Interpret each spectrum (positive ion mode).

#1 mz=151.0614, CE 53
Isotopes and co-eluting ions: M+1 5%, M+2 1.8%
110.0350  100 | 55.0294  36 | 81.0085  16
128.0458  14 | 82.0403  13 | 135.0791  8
Ion formula C6H7N4O+; adduct and structure open. Class: Imidazopyrimidines. Eluted at 5.0 min.
Peak assignments: m/z 55.0294 C2H3N2+ (C4H4N2O lost); m/z 81.0085 C3HN2O+ (C3H6N2 lost); m/z 82.0403 C3H4N3+ (C3H3NO lost); m/z 110.0350 C4H4N3O+ (C2H3N lost)

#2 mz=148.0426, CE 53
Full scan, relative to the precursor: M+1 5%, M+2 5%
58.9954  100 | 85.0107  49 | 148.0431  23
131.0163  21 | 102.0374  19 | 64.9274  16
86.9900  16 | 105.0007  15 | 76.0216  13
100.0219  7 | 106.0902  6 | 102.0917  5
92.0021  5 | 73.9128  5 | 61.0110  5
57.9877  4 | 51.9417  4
Ion formula C5H10NO2S+; adduct and structure open. Class: Carboxylic acids and derivatives. Eluted at 5.1 min.
Peak assignments: m/z 58.9954 C2H3S+ (C3H7NO2 lost); m/z 61.0110 C2H5S+ (C3H5NO2 lost); m/z 76.0216 C2H6NS+ (C3H4O2 lost); m/z 85.0107 C4H5S+ (CH5NO2 lost); m/z 86.9900 C3H3OS+ (C2H7NO lost); m/z 100.0219 C4H6NS+ (CH4O2 lost); m/z 102.0374 C4H8NS+ (CH2O2 lost); m/z 105.0007 C3H5O2S+ (C2H5N lost); m/z 131.0163 C5H7O2S+ (NH3 lost); m/z 148.0431 C5H10NO2S+ (precursor)

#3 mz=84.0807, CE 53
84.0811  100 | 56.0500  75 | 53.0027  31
Ion formula C5H10N+; adduct and structure open. Eluted at 5.1 min.
Peak assignments: m/z 56.0500 C3H6N+ (C2H4 lost); m/z 84.0811 C5H10N+ (precursor)
Structure candidates for C5H11NO [M+H-H2O]+, most likely first: 0.20 Isovaleramide, CC(C)CC(N)=O; 0.05 N-Butylformamide, CCCCNC=O; 0.75 not listed

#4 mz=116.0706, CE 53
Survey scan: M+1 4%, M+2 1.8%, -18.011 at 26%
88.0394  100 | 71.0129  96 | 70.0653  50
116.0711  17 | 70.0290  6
Likely formula C5H9NO2 ([M+H]+, ion C5H10NO2+). Eluted at 5.1 min.
Peak assignments: m/z 70.0290 C3H4NO+ (C2H6O lost); m/z 70.0653 C4H8N+ (CH2O2 lost); m/z 71.0129 C3H3O2+ (C2H7N lost); m/z 88.0394 C3H6NO2+ (C2H4 lost); m/z 116.0711 C5H10NO2+ (precursor)

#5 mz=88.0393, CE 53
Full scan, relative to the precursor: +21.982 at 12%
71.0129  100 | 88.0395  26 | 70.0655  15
Ion formula C3H6NO2+; adduct and structure open. Eluted at 5.1 min.
Peak assignments: m/z 71.0129 C3H3O2+ (NH3 lost); m/z 88.0395 C3H6NO2+ (precursor)

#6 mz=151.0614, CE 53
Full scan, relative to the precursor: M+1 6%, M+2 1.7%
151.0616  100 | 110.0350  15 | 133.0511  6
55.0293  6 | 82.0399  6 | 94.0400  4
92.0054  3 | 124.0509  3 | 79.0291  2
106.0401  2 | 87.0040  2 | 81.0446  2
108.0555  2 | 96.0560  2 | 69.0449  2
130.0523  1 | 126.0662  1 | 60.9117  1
Ion formula C6H7N4O+; adduct and structure open. Class: Imidazopyrimidines. Eluted at 5.2 min.
Peak assignments: m/z 55.0293 C2H3N2+ (C4H4N2O lost); m/z 69.0449 C3H5N2+ (C3H2N2O lost); m/z 79.0291 C4H3N2+ (C2H4N2O lost); m/z 81.0446 C4H5N2+ (C2H2N2O lost); m/z 82.0399 C3H4N3+ (C3H3NO lost); m/z 94.0400 C4H4N3+ (C2H3NO lost); m/z 96.0560 C4H6N3+ (C2HNO lost); m/z 106.0401 C5H4N3+ (CH3NO lost); m/z 108.0555 C5H6N3+ (HNCO lost); m/z 110.0350 C4H4N3O+ (C2H3N lost); m/z 124.0509 C5H6N3O+ (HCN lost); m/z 133.0511 C6H5N4+ (H2O lost); m/z 151.0616 C6H7N4O+ (precursor)

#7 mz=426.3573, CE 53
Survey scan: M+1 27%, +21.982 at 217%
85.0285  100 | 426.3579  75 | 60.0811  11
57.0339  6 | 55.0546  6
Ion formula C25H48NO4+; adduct and structure open. Class: Fatty Acyls. Eluted at 5.2 min.
Peak assignments: m/z 55.0546 C4H7+; m/z 57.0339 C3H5O+; m/z 60.0811 C3H10N+; m/z 85.0285 C4H5O2+; m/z 426.3579 C25H48NO4+ (precursor)

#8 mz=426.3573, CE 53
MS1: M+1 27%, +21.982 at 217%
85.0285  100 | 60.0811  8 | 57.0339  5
Ion formula C25H48NO4+; adduct and structure open. Class: Fatty Acyls. Eluted at 5.2 min.
Peak assignments: m/z 57.0339 C3H5O+; m/z 60.0811 C3H10N+; m/z 85.0285 C4H5O2+

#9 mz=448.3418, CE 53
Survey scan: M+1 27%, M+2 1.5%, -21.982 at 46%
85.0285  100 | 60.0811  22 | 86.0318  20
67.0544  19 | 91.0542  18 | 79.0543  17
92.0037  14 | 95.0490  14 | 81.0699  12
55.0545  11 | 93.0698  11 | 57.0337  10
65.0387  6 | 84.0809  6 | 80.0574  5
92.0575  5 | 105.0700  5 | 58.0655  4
[M+H]+ of C27H45NO4. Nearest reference: CAR 20:4; the fit is partial. Class: acylcarnitine. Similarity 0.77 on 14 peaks. Eluted at 5.2 min.
Peak assignments: m/z 55.0545 C4H7+; m/z 57.0337 C3H5O+; m/z 58.0655 C3H8N+; m/z 60.0811 C3H10N+; m/z 67.0544 C5H7+; m/z 79.0543 C6H7+; m/z 81.0699 C6H9+; m/z 84.0809 C5H10N+; m/z 85.0285 C4H5O2+; m/z 91.0542 C7H7+; m/z 93.0698 C7H9+; m/z 105.0700 C8H9+

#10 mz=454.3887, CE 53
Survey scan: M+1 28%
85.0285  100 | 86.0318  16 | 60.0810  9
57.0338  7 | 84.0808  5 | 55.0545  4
Ion formula C27H52NO4+; adduct and structure open. Class: Fatty Acyls. Eluted at 5.2 min.
Peak assignments: m/z 55.0545 C4H7+; m/z 57.0338 C3H5O+; m/z 60.0810 C3H10N+; m/z 84.0808 C5H10N+; m/z 85.0285 C4H5O2+

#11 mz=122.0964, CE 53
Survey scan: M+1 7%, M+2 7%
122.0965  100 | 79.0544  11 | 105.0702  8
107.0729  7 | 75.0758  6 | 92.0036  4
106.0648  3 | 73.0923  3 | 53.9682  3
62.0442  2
Likely formula C8H11N ([M+H]+, ion C8H12N+). Eluted at 5.3 min.
Peak assignments: m/z 79.0544 C6H7+ (C2H5N lost); m/z 105.0702 C8H9+ (NH3 lost); m/z 106.0648 C7H8N+ (CH4 lost); m/z 107.0729 C7H9N+•; m/z 122.0965 C8H12N+ (precursor)
Structure candidates for C8H11N [M+H]+, most likely first: 0.35 2,4,6-Trimethylpyridine, Cc1cc(C)nc(C)c1; 0.04 3,5-Xylidine, Cc1cc(C)cc(N)c1; 0.03 2,3,6-trimethylpyridine, Cc1ccc(C)c(C)n1; 0.58 not listed

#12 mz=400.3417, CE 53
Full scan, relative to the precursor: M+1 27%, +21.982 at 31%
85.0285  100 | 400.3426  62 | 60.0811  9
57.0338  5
Ion formula C23H46NO4+; adduct and structure open. Class: Fatty Acyls. Eluted at 5.3 min.
Peak assignments: m/z 57.0338 C3H5O+; m/z 60.0811 C3H10N+; m/z 85.0285 C4H5O2+; m/z 400.3426 C23H46NO4+ (precursor)

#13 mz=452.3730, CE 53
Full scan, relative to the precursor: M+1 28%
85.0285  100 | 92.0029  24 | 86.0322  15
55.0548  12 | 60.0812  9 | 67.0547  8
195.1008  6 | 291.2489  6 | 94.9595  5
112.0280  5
Ion formula C27H50NO4+; adduct and structure open. Class: Fatty Acyls. Eluted at 5.3 min.
Peak assignments: m/z 55.0548 C4H7+; m/z 60.0812 C3H10N+; m/z 67.0547 C5H7+; m/z 85.0285 C4H5O2+

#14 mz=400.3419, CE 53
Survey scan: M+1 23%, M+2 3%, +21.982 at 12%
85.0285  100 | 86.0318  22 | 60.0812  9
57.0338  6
Ion formula C23H46NO4+; adduct and structure open. Class: Fatty Acyls. Eluted at 5.4 min.
Peak assignments: m/z 57.0338 C3H5O+; m/z 60.0812 C3H10N+; m/z 85.0285 C4H5O2+

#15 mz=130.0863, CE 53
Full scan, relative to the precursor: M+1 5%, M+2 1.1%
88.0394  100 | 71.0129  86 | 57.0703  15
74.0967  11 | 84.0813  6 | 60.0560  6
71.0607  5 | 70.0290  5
Likely formula C6H11NO2 ([M+H]+, ion C6H12NO2+). Eluted at 5.4 min.
Peak assignments: m/z 57.0703 C4H9+ (C2H3NO2 lost); m/z 70.0290 C3H4NO+ (C3H8O lost); m/z 71.0129 C3H3O2+ (C3H9N lost); m/z 74.0967 C4H12N+ (C2O2 lost); m/z 84.0813 C5H10N+ (CH2O2 lost); m/z 88.0394 C3H6NO2+ (C3H6 lost)
Structure candidates for C6H11NO2 [M+H]+, most likely first: 0.09 CC(C)NC(=O)C=CO (in silico); 0.03 3-propoxyprop-2-enamide, CCCOC=CC(N)=O; 0.03 3-hydroxy-N-propylprop-2-enamide, CCCNC(=O)C=CO; 0.85 not listed

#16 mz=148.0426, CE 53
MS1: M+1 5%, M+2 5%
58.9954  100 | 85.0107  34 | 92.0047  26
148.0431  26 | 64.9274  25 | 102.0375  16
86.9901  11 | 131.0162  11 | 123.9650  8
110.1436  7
Ion formula C5H10NO2S+; adduct and structure open. Class: Carboxylic acids and derivatives. Eluted at 5.5 min.
Peak assignments: m/z 58.9954 C2H3S+ (C3H7NO2 lost); m/z 85.0107 C4H5S+ (CH5NO2 lost); m/z 86.9901 C3H3OS+ (C2H7NO lost); m/z 102.0375 C4H8NS+ (CH2O2 lost); m/z 131.0162 C5H7O2S+ (NH3 lost); m/z 148.0431 C5H10NO2S+ (precursor)

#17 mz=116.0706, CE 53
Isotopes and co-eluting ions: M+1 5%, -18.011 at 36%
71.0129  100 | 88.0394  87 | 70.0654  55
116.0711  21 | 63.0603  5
Likely formula C5H9NO2 ([M+H]+, ion C5H10NO2+). Eluted at 5.5 min.
Peak assignments: m/z 70.0654 C4H8N+ (CH2O2 lost); m/z 71.0129 C3H3O2+ (C2H7N lost); m/z 88.0394 C3H6NO2+ (C2H4 lost); m/z 116.0711 C5H10NO2+ (precursor)

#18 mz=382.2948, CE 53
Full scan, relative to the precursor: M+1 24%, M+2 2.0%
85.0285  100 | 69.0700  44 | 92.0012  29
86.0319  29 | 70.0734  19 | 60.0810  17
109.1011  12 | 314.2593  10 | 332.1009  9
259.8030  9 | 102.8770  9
Ion formula C22H40NO4+; adduct and structure open. Class: Fatty Acyls. Eluted at 5.5 min.
Peak assignments: m/z 60.0810 C3H10N+; m/z 69.0700 C5H9+; m/z 85.0285 C4H5O2+; m/z 109.1011 C8H13+

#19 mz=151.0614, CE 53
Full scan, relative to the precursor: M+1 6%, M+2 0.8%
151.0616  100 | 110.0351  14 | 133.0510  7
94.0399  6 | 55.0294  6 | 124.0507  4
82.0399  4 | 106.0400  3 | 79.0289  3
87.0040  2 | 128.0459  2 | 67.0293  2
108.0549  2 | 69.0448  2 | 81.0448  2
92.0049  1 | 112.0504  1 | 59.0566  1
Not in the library, but it fragments like Hypoxanthine (O=c1[nH]cnc2[nH]cnc12) offset by +14.0157 = +CH2. Formula C6H6N4O, [M+H]+. The link is tentative. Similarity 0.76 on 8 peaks. Eluted at 5.6 min.
Peak assignments: m/z 55.0294 C2H3N2+ (C4H4N2O lost); m/z 67.0293 C3H3N2+ (C3H4N2O lost); m/z 69.0448 C3H5N2+ (C3H2N2O lost); m/z 79.0289 C4H3N2+ (C2H4N2O lost); m/z 81.0448 C4H5N2+ (C2H2N2O lost); m/z 82.0399 C3H4N3+ (C3H3NO lost); m/z 94.0399 C4H4N3+ (C2H3NO lost); m/z 106.0400 C5H4N3+ (CH3NO lost); m/z 108.0549 C5H6N3+ (HNCO lost); m/z 110.0351 C4H4N3O+ (C2H3N lost); m/z 124.0507 C5H6N3O+ (HCN lost); m/z 133.0510 C6H5N4+ (H2O lost); m/z 151.0616 C6H7N4O+ (precursor)

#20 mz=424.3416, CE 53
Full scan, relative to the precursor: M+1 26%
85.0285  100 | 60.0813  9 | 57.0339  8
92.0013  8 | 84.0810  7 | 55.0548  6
Ion formula C25H46NO4+; adduct and structure open. Class: Fatty Acyls. Eluted at 5.6 min.
Peak assignments: m/z 55.0548 C4H7+; m/z 57.0339 C3H5O+; m/z 60.0813 C3H10N+; m/z 84.0810 C5H10N+; m/z 85.0285 C4H5O2+

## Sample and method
Mass spectrometer: Thermo Q Exactive Orbitrap
Run type: pooled QC
This injection: treatment group: Quality Control; sample source: Quality Control; material: Duodenum
Study: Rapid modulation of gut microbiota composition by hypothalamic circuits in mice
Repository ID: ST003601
